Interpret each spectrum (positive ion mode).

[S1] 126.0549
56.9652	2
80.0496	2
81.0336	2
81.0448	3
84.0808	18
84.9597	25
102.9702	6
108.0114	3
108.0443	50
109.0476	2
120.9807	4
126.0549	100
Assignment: Ion C6H8NO2+, likely [M+H]+ of C6H7NO2; structure open. RT 18 s.
Candidates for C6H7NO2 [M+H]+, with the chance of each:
- 4-Aminocatechol, Nc1ccc(O)c(O)c1 (0.08)
- 4-aminobenzene-1,3-diol, Nc1ccc(O)cc1O (0.06)
- not listed (0.86)
Peak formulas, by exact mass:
- 80.0496: C5H6N+ (CH2O2 lost)
- 81.0336: C5H5O+ (CH3NO lost)
- 108.0443: C6H6NO+ (H2O lost)
- 126.0549: precursor

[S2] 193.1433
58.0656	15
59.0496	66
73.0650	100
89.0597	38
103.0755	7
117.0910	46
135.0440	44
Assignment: Ion C9H21O4+, likely [M+H]+ of C9H20O4; structure open. Class: Organooxygen compounds. RT 134 s.
Peak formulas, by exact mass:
- 59.0496: C3H7O+ (C6H14O3 lost)
- 73.0650: C4H9O+ (C5H12O3 lost)
- 89.0597: C4H9O2+ (C5H12O2 lost)
- 103.0755: C5H11O2+ (C4H10O2 lost)
- 117.0910: C6H13O2+ (C3H8O2 lost)

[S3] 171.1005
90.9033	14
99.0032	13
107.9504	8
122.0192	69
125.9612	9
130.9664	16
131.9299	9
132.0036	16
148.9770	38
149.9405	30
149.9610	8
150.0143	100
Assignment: No annotation. RT 113 s.

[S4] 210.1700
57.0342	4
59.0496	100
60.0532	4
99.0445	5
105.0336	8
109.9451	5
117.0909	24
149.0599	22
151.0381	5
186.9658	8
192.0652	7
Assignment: Ion C9H24NO4+, likely [M+NH4]+ of C9H20O4; structure open. Class: Organooxygen compounds. RT 121 s.
Candidates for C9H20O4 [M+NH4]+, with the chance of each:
- 2-[2-(2-hydroxypropoxy)propoxy]propan-1-ol, CC(O)COC(C)COC(C)CO (0.08)
- 3-[3-(3-hydroxypropoxy)propoxy]propan-1-ol, OCCCOCCCOCCCO (0.08)
- not listed (0.84)
Peak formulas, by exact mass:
- 57.0342: C3H5O+ (C6H19NO3 lost)
- 59.0496: C3H7O+ (C6H17NO3 lost)
- 99.0445: C5H7O2+ (C4H17NO2 lost)
- 117.0909: C6H13O2+ (C3H11NO2 lost)

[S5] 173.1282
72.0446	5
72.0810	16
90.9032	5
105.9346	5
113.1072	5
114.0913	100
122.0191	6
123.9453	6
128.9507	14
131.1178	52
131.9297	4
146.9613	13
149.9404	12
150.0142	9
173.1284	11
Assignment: Ion C8H17N2O2+, likely [M+H]+ of C8H16N2O2; structure open. Class: Carboxylic acids and derivatives. RT 29 s.
Candidates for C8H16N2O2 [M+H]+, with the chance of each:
- N-(4-acetamidobutyl)acetamide, CC(=O)NCCCCNC(C)=O (0.30)
- not listed (0.70)
Peak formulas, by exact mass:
- 72.0446: C3H6NO+ (C5H11NO lost)
- 72.0810: C4H10N+ (C4H7NO2 lost)
- 113.1072: C6H13N2+ (C2H4O2 lost)
- 114.0913: C6H12NO+ (C2H5NO lost)
- 131.1178: C6H15N2O+ (C2H2O lost)
- 173.1284: precursor

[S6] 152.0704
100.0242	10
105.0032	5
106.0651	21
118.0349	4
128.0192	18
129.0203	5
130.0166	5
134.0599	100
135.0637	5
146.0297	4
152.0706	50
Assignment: The ion is C8H10NO2+. RT 19 s.
Candidates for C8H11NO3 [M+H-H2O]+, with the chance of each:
- 1-(2-hydroxyethyl)-5-(hydroxymethyl)pyrrole-2-carbaldehyde, O=Cc1ccc(CO)n1CCO (0.48)
- not listed (0.52)
Peak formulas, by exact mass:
- 106.0651: C7H8N+ (CH2O2 lost)
- 134.0599: C8H8NO+ (H2O lost)
- 152.0706: precursor

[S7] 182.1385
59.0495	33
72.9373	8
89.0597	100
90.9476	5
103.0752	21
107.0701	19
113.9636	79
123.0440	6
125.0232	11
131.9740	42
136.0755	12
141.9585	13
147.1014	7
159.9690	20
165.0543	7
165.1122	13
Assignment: Ion C7H20NO4+, likely [M+NH4]+ of C7H16O4; structure open. Class: Organooxygen compounds. RT 31 s.
Candidates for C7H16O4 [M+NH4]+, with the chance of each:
- Triethylene glycol monomethyl ether, COCCOCCOCCO (0.28)
- 1-[2-(2-hydroxyethoxy)ethoxy]propan-2-ol, CC(O)COCCOCCO (0.13)
- 3-[2-(2-hydroxyethoxy)ethoxy]propan-1-ol, OCCCOCCOCCO (0.07)
- 2-[2-(2-hydroxyethoxy)ethoxy]propan-1-ol, CC(CO)OCCOCCO (in silico) (0.03)
- not listed (0.49)
Peak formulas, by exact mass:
- 59.0495: C3H7O+ (C4H13NO3 lost)
- 89.0597: C4H9O2+ (C3H11NO2 lost)
- 103.0752: C5H11O2+ (C2H9NO2 lost)
- 107.0701: C4H11O3+ (C3H9NO lost)
- 147.1014: C7H15O3+ (H2O + NH3 lost)
- 165.1122: C7H17O4+ (NH3 lost)

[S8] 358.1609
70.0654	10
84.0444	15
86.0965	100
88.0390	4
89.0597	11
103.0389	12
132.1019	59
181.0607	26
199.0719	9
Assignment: Ion C15H24N3O7+, likely [M+H]+ of C15H23N3O7; structure open. RT 128 s.
Candidates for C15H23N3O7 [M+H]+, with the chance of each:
- CCC(C)C(NC(=O)C(CC(=O)O)NC(=O)C1CCC(=O)N1)C(=O)O (in silico) (0.14)
- not listed (0.86)
Peak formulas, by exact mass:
- 70.0654: C4H8N+
- 84.0444: C4H6NO+
- 86.0965: C5H12N+
- 88.0390: C3H6NO2+
- 89.0597: C4H9O2+
- 103.0389: C4H7O3+
- 132.1019: C6H14NO2+
- 181.0607: C8H9N2O3+ (C7H15NO4 lost)
- 199.0719: C8H11N2O4+ (C7H13NO3 lost)

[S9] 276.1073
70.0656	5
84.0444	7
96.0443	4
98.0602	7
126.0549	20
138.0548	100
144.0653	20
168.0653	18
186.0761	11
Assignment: The ion is C11H18NO7+. Class: Organooxygen compounds. RT 26 s.
Peak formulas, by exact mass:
- 70.0656: C4H8N+
- 84.0444: C4H6NO+ (C7H12O6 lost)
- 96.0443: C5H6NO+ (C6H12O6 lost)
- 98.0602: C5H8NO+ (C6H10O6 lost)
- 126.0549: C6H8NO2+ (C5H10O5 lost)
- 138.0548: C7H8NO2+ (C4H10O5 lost)
- 144.0653: C6H10NO3+ (C5H8O4 lost)
- 168.0653: C8H10NO3+ (C3H8O4 lost)
- 186.0761: C8H12NO4+ (C3H6O3 lost)

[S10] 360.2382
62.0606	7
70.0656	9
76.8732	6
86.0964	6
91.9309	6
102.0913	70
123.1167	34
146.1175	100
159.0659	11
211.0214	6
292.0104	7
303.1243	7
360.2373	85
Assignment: Ion C18H34NO6+, likely [M+H]+ of C18H33NO6; structure open. RT 144 s.
Candidates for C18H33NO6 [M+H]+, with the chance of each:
- COC(=O)CCC(=O)OC1CC(C)(C)N(OCC(C)(C)O)C(C)(C)C1 (0.04)
- CC(C)(O)CON1C(C)(C)CC(OC(=O)CCCC(=O)O)CC1(C)C (0.03)
- CC1(C)CC(O)CC(C)(C)N1CCOCCOC(=O)CCCC(=O)O (in silico) (0.03)
- not listed (0.90)
Peak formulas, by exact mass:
- 62.0606: C2H8NO+
- 70.0656: C4H8N+
- 86.0964: C5H12N+
- 102.0913: C5H12NO+
- 123.1167: C9H15+
- 146.1175: C7H16NO2+
- 159.0659: C7H11O4+
- 360.2373: precursor

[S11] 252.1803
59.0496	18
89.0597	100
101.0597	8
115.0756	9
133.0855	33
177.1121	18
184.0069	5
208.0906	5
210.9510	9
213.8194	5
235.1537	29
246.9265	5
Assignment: The ion is C11H26NO5+. RT 142 s.
Peak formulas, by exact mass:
- 59.0496: C3H7O+ (C8H19NO4 lost)
- 89.0597: C4H9O2+ (C7H17NO3 lost)
- 101.0597: C5H9O2+ (C6H17NO3 lost)
- 115.0756: C6H11O2+ (C5H15NO3 lost)
- 133.0855: C6H13O3+ (C5H13NO2 lost)
- 177.1121: C8H17O4+ (C3H9NO lost)
- 235.1537: C11H23O5+ (NH3 lost)

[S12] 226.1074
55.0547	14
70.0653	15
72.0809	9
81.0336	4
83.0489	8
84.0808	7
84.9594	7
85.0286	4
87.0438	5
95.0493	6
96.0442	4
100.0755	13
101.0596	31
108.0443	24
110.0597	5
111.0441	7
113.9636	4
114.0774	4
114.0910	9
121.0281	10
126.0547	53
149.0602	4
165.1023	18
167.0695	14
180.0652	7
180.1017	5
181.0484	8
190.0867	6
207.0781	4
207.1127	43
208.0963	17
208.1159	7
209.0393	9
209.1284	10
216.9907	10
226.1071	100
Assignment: The ion is C11H16NO4+. RT 25 s.
Candidates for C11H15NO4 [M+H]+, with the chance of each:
- 5-(3-hydroxy-2-methyl-4-oxo-1-pyridinyl)pentanoic acid, Cc1c(O)c(=O)ccn1CCCCC(=O)O (0.14)
- O=C(O)C1=CN(C2CCC(CO)O2)C=CC1 (0.05)
- ethyl 3-(3-hydroxy-2-methyl-4-oxo-1-pyridinyl)propanoate, CCOC(=O)CCn1ccc(=O)c(O)c1C (0.04)
- not listed (0.77)
Peak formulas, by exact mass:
- 55.0547: C4H7+ (C7H9NO4 lost)
- 70.0653: C4H8N+ (C7H8O4 lost)
- 72.0809: C4H10N+ (C7H6O4 lost)
- 81.0336: C5H5O+ (C6H11NO3 lost)
- 83.0489: C5H7O+ (C6H9NO3 lost)
- 84.0808: C5H10N+ (C6H6O4 lost)
- 85.0286: C4H5O2+ (C7H11NO2 lost)
- 87.0438: C4H7O2+ (C7H9NO2 lost)
- 95.0493: C6H7O+ (C5H9NO3 lost)
- 96.0442: C5H6NO+ (C6H10O3 lost)
- 100.0755: C5H10NO+ (C6H6O3 lost)
- 101.0596: C5H9O2+ (C6H7NO2 lost)
- 108.0443: C6H6NO+ (C5H10O3 lost)
- 110.0597: C6H8NO+ (C5H8O3 lost)
- 111.0441: C6H7O2+ (C5H9NO2 lost)
- 114.0910: C6H12NO+ (C5H4O3 lost)
- 121.0281: C7H5O2+ (C4H11NO2 lost)
- 126.0547: C6H8NO2+ (C5H8O2 lost)
- 149.0602: C9H9O2+ (C2H7NO2 lost)
- 167.0695: C9H11O3+ (C2H5NO lost)
- 180.0652: C9H10NO3+ (C2H6O lost)
- 180.1017: C10H14NO2+ (CH2O2 lost)
- 190.0867: C11H12NO2+ (2 H2O lost)
- 208.0963: C11H14NO3+ (H2O lost)
- 226.1071: precursor

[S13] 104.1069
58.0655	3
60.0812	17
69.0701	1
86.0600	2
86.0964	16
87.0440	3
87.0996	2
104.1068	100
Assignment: The ion is C5H14NO+. RT 17 s.
Peak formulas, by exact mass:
- 58.0655: C3H8N+ (C2H6O lost)
- 60.0812: C3H10N+ (C2H4O lost)
- 69.0701: C5H9+ (H2O + NH3 lost)
- 86.0964: C5H12N+ (H2O lost)
- 104.1068: precursor

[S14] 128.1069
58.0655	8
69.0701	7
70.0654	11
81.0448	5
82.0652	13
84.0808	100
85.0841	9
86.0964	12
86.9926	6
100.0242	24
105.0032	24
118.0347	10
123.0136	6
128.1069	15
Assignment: The ion is C7H14NO+. RT 16 s.
Peak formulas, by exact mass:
- 58.0655: C3H8N+ (C4H6O lost)
- 69.0701: C5H9+ (C2H5NO lost)
- 70.0654: C4H8N+ (C3H6O lost)
- 82.0652: C5H8N+ (C2H6O lost)
- 84.0808: C5H10N+ (C2H4O lost)
- 86.0964: C5H12N+ (C2H2O lost)
- 128.1069: precursor

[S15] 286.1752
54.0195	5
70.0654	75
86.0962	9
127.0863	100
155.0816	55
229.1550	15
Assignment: Ion C13H24N3O4+, likely [M+H]+ of C13H23N3O4; structure open. RT 68 s.
Candidates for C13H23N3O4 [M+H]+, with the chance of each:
- Gly-Pro-Ile, CCC(C)C(NC(=O)C1CCCN1C(=O)CN)C(=O)O (0.16)
- Gly-Pro-Leu, CC(C)CC(NC(=O)C1CCCN1C(=O)CN)C(=O)O (0.10)
- not listed (0.74)
Peak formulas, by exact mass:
- 70.0654: C4H8N+
- 86.0962: C5H12N+
- 127.0863: C6H11N2O+ (C7H13NO3 lost)
- 155.0816: C7H11N2O2+ (C6H13NO2 lost)
- 229.1550: C11H21N2O3+ (C2H3NO lost)

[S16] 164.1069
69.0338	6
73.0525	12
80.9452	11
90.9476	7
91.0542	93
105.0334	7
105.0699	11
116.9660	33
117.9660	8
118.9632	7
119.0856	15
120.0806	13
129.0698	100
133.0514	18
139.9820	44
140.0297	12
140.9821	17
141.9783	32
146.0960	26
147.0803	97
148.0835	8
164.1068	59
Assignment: Ion C10H14NO+, likely [M+H]+ of C10H13NO; structure open. RT 51 s.
Candidates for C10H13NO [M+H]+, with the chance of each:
- 3-amino-4-phenylbutan-2-one, CC(=O)C(N)Cc1ccccc1 (0.45)
- not listed (0.55)
Peak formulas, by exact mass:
- 69.0338: C4H5O+ (C6H9N lost)
- 91.0542: C7H7+ (C3H7NO lost)
- 105.0334: C7H5O+ (C3H9N lost)
- 105.0699: C8H9+ (C2H5NO lost)
- 119.0856: C9H11+ (CH3NO lost)
- 120.0806: C8H10N+ (C2H4O lost)
- 129.0698: C10H9+ (H2O + NH3 lost)
- 146.0960: C10H12N+ (H2O lost)
- 147.0803: C10H11O+ (NH3 lost)
- 164.1068: precursor

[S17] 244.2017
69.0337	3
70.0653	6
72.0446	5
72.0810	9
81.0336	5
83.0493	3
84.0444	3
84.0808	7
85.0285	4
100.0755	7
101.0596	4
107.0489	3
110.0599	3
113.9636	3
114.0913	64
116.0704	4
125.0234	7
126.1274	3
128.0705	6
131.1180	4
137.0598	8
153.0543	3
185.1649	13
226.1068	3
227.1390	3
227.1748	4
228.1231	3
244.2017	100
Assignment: The ion is C12H26N3O2+. RT 23 s.
Peak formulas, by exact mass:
- 69.0337: C4H5O+ (C8H21N3O lost)
- 70.0653: C4H8N+ (C8H18N2O2 lost)
- 72.0446: C3H6NO+ (C9H20N2O lost)
- 72.0810: C4H10N+ (C8H16N2O2 lost)
- 81.0336: C5H5O+ (C7H21N3O lost)
- 83.0493: C5H7O+ (C7H19N3O lost)
- 84.0444: C4H6NO+ (C8H20N2O lost)
- 84.0808: C5H10N+ (C7H16N2O2 lost)
- 85.0285: C4H5O2+ (C8H21N3 lost)
- 100.0755: C5H10NO+ (C7H16N2O lost)
- 101.0596: C5H9O2+ (C7H17N3 lost)
- 107.0489: C7H7O+ (C5H19N3O lost)
- 110.0599: C6H8NO+ (C6H18N2O lost)
- 114.0913: C6H12NO+ (C6H14N2O lost)
- 116.0704: C5H10NO2+ (C7H16N2 lost)
- 126.1274: C8H16N+ (C4H10N2O2 lost)
- 128.0705: C6H10NO2+ (C6H16N2 lost)
- 131.1180: C6H15N2O+ (C6H11NO lost)
- 185.1649: C10H21N2O+ (C2H5NO lost)
- 227.1748: C12H23N2O2+ (NH3 lost)
- 244.2017: precursor

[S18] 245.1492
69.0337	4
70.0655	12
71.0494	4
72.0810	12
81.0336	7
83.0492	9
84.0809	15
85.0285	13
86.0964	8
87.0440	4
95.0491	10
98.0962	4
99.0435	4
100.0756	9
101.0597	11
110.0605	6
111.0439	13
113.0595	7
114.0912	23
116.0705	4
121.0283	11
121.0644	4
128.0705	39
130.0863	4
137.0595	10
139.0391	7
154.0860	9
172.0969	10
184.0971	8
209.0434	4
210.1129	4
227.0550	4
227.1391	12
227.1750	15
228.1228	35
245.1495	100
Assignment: The ion is C11H21N2O4+. RT 25 s.
Peak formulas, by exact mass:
- 69.0337: C4H5O+ (C7H16N2O3 lost)
- 70.0655: C4H8N+ (C7H13NO4 lost)
- 71.0494: C4H7O+ (C7H14N2O3 lost)
- 72.0810: C4H10N+ (C7H11NO4 lost)
- 81.0336: C5H5O+ (C6H16N2O3 lost)
- 83.0492: C5H7O+ (C6H14N2O3 lost)
- 84.0809: C5H10N+ (C6H11NO4 lost)
- 85.0285: C4H5O2+ (C7H16N2O2 lost)
- 86.0964: C5H12N+ (C6H9NO4 lost)
- 87.0440: C4H7O2+ (C7H14N2O2 lost)
- 95.0491: C6H7O+ (C5H14N2O3 lost)
- 98.0962: C6H12N+ (C5H9NO4 lost)
- 99.0435: C5H7O2+ (C6H14N2O2 lost)
- 100.0756: C5H10NO+ (C6H11NO3 lost)
- 101.0597: C5H9O2+ (C6H12N2O2 lost)
- 110.0605: C6H8NO+ (C5H13NO3 lost)
- 111.0439: C6H7O2+ (C5H14N2O2 lost)
- 113.0595: C6H9O2+ (C5H12N2O2 lost)
- 114.0912: C6H12NO+ (C5H9NO3 lost)
- 116.0705: C5H10NO2+ (C6H11NO2 lost)
- 121.0283: C7H5O2+ (C4H16N2O2 lost)
- 121.0644: C8H9O+ (C3H12N2O3 lost)
- 128.0705: C6H10NO2+ (C5H11NO2 lost)
- 130.0863: C6H12NO2+ (C5H9NO2 lost)
- 137.0595: C8H9O2+ (C3H12N2O2 lost)
- 154.0860: C8H12NO2+ (C3H9NO2 lost)
- 172.0969: C8H14NO3+ (C3H7NO lost)
- 184.0971: C9H14NO3+ (C2H7NO lost)
- 210.1129: C11H16NO3+ (H2O + NH3 lost)
- 227.1391: C11H19N2O3+ (H2O lost)
- 228.1228: C11H18NO4+ (NH3 lost)
- 245.1495: precursor

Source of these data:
Sample origin: Homo sapiens
Acquired on: Q Exactive
Preparation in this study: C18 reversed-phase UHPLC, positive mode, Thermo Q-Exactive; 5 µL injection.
Time: 10:00
Method: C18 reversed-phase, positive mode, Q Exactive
Study: SEED - - part 1 Jan 2018
Repository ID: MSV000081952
